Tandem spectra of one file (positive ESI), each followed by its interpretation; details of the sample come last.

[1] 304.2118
(99.0809 m/z, 334) "C6H11O+"
(109.0651 m/z, 620) "C7H9O+ loss of C8H21NO4"
(111.0807 m/z, 508) "C7H11O+ loss of C8H19NO4"
(123.0807 m/z, 619)
(125.0599 m/z, 999) "C7H9O2+ loss of C8H21NO3"
(153.0910 m/z, 397) "C9H13O2+ loss of C6H17NO3"
(155.0703 m/z, 348) "C8H11O3+ loss of C7H19NO2"
(195.1015 m/z, 371)
(211.1329 m/z, 371) "C12H19O3+ loss of C3H11NO2"
(213.1121 m/z, 983)
Which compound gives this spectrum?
Likely formula C15H26O5 ([M+NH4]+, ion C15H30NO5+). (p = 0.97). RT 6.2 min.

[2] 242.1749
(95.0860 m/z, 323) "C7H11+ loss of C6H13NO3"
(113.0601 m/z, 274) "C6H9O2+ loss of C7H15NO"
(123.0805 m/z, 260)
(161.1324 m/z, 999) "C12H17+ loss of CH7NO3"
(171.1169 m/z, 233) "C13H15+ loss of H9NO3"
(179.1430 m/z, 576) "C12H19O+ loss of CH5NO2"
(189.1273 m/z, 456) "C13H17O+ loss of 2 H2O + NH3"
(207.1381 m/z, 311) "C13H19O2+ loss of H2O + NH3"
(225.1482 m/z, 403) "C13H21O3+ loss of NH3"
(242.1747 m/z, 334) "C13H24NO3+ (precursor)"
What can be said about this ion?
Composition C13H24NO3+; not identified further. (p = 0.99). RT 6.3 min.

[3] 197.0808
(93.0704 m/z, 180) "C7H9+ loss of C3H4O4"
(95.0860 m/z, 343) "C7H11+ loss of C3H2O4"
(97.0653 m/z, 185) "C6H9O+ loss of C4H4O3"
(109.1015 m/z, 355) "C8H13+ loss of C2O4"
(121.1013 m/z, 179)
(123.0806 m/z, 999)
(137.0961 m/z, 424)
(139.0754 m/z, 387) "C8H11O2+ loss of C2H2O2"
(151.0753 m/z, 227) "C9H11O2+ loss of CH2O2"
(179.1067 m/z, 188)
Annotation?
Composition C10H13O4+; not identified further. (p = 1.00). RT 6.3 min.

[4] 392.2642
(95.0862 m/z, 220) "C7H11+"
(97.0652 m/z, 573) "C6H9O+"
(99.0445 m/z, 471) "C5H7O2+"
(101.0603 m/z, 390) "C5H9O2+"
(109.1014 m/z, 210) "C8H13+"
(111.0808 m/z, 602) "C7H11O+"
(115.0756 m/z, 209) "C6H11O2+"
(123.0807 m/z, 333)
(149.0234 m/z, 999) "C8H5O3+"
(150.0267 m/z, 415)
Which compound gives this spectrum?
Likely formula C19H34O7 ([M+NH4]+, ion C19H38NO7+). (p = 0.96). RT 6.2 min.

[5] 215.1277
(95.0860 m/z, 577) "C7H11+ loss of C4H8O4"
(99.0808 m/z, 179) "C6H11O+ loss of C5H8O3"
(109.1015 m/z, 999) "C8H13+ loss of C3H6O4"
(113.0600 m/z, 225) "C6H9O2+ loss of C5H10O2"
(119.0857 m/z, 177) "C9H11+ loss of C2H8O4"
(121.1014 m/z, 403)
(123.0806 m/z, 348)
(137.0962 m/z, 786)
(155.1066 m/z, 484) "C9H15O2+ loss of C2H4O2"
(161.1324 m/z, 207)
Annotation?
Composition C11H19O4+; not identified further. (p = 1.00). RT 6.3 min.

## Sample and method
Instrument: Q Exactive
Method: IODA acquisition, positive mode
Run type: blank
Title: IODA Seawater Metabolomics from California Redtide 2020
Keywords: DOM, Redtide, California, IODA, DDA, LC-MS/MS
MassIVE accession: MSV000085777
